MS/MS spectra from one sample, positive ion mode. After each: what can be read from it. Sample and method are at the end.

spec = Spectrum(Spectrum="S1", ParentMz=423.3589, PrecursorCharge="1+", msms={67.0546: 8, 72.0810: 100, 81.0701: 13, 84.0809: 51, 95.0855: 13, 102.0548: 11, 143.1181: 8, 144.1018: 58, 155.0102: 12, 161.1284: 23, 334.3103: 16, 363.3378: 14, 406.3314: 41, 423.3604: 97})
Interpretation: Ion C25H47N2O3+, likely [M+H]+ of C25H46N2O3; structure open. Estimated probability 0.92. Observed at 5.9 min.
Fragment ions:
- 67.0546 C5H7+
- 72.0810 C4H10N+
- 81.0701 C6H9+
- 84.0809 C5H10N+
- 95.0855 C7H11+
- 102.0548 C4H8NO2+
- 143.1181 C7H15N2O+
- 144.1018 C7H14NO2+
- 161.1284 C7H17N2O2+
- 334.3103 C22H40NO+ (C3H7NO2 lost)
- 363.3378 C23H43N2O+ (C2H4O2 lost)
- 406.3314 C25H44NO3+ (NH3 lost)
- 423.3604 precursor

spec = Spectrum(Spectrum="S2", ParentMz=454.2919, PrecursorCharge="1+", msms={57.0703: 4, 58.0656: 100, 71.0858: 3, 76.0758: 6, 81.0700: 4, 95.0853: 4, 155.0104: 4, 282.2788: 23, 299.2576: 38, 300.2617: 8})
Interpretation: Ion C21H45NO7P+, likely [M+H]+ of C21H44NO7P; structure open. Estimated probability 0.97. Observed at 5.9 min.
Fragment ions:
- 58.0656 C3H8N+
- 76.0758 C3H10NO+
- 81.0700 C6H9+
- 95.0853 C7H11+
- 155.0104 C3H8O5P+
- 282.2788 C18H36NO+ (C3H9O6P lost)
- 299.2576 C18H35O3+ (C3H10NO4P lost)
Chance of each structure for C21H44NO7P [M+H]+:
- 0.14 CCC(C)CCCCCCCCCCC(=O)OCC(O)COP(=O)(O)OCCNC
- 0.12 CCCCCCCCCCCCCCC(=O)OCC(O)COP(=O)(O)OCCNC (in silico)
- 0.74 none of these

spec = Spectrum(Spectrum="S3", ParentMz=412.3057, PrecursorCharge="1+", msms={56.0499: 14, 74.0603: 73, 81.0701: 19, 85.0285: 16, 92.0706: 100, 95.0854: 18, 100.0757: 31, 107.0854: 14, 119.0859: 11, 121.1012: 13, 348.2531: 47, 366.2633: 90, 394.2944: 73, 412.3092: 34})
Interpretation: Ion C23H42NO5+, likely [M+H]+ of C23H41NO5; structure open. Estimated probability 0.78. Observed at 5.9 min.
Fragment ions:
- 56.0499 C3H6N+
- 74.0603 C3H8NO+
- 81.0701 C6H9+
- 85.0285 C4H5O2+
- 92.0706 C3H10NO2+
- 95.0854 C7H11+
- 100.0757 C5H10NO+
- 107.0854 C8H11+
- 119.0859 C9H11+
- 348.2531 C21H34NO3+ (C2H8O2 lost)
- 366.2633 C21H36NO4+ (C2H6O lost)
- 394.2944 C23H40NO4+ (H2O lost)
- 412.3092 precursor
Chance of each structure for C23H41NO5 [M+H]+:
- 0.14 CCCCCC(O)C=CC1CCC(=O)C1CCCCCCC(=O)NC(CO)CO (in silico)
- 0.86 none of these

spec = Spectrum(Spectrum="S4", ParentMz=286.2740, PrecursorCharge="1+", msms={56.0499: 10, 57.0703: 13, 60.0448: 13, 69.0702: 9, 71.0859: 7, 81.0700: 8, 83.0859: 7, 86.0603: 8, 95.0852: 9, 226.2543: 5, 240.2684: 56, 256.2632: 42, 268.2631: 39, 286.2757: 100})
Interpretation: Unassigned. Observed at 6.0 min.

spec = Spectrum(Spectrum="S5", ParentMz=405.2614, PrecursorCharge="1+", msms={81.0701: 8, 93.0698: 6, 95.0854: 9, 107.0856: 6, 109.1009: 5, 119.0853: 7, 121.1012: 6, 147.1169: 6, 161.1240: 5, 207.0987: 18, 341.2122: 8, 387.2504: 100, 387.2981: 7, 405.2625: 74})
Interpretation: Ion C22H38NaO5+, likely [M+Na]+ of C22H38O5; structure open. Estimated probability 0.98. Observed at 6.0 min.
Fragment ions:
- 81.0701 C6H9+
- 93.0698 C7H9+
- 95.0854 C7H11+
- 107.0856 C8H11+
- 109.1009 C8H13+
- 119.0853 C9H11+
- 147.1169 C11H15+
- 207.0987 C10H16NaO3+ (C12H22O2 lost)
- 387.2504 C22H36NaO4+ (H2O lost)
- 405.2625 precursor
Chance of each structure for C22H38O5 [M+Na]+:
- 0.30 misoprostol, CCCCC(C)(O)CC=CC1C(O)CC(=O)C1CCCCCCC(=O)OC
- 0.08 CC=C1CC(O)C(C=CC(O)CCCC(C)O)C1CCCCCCC(=O)O
- 0.07 CCCCCC1C(O)CC(O)C1C=CC(O)CC=CCCCCCC(=O)O
- 0.06 C=CC(O)(CC=CC1C(O)CC(O)C1CCCCCCC(=O)O)CCCC
- 0.49 none of these

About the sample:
Source given for the study: environmental samples
Acquired on: Q Exactive
Method: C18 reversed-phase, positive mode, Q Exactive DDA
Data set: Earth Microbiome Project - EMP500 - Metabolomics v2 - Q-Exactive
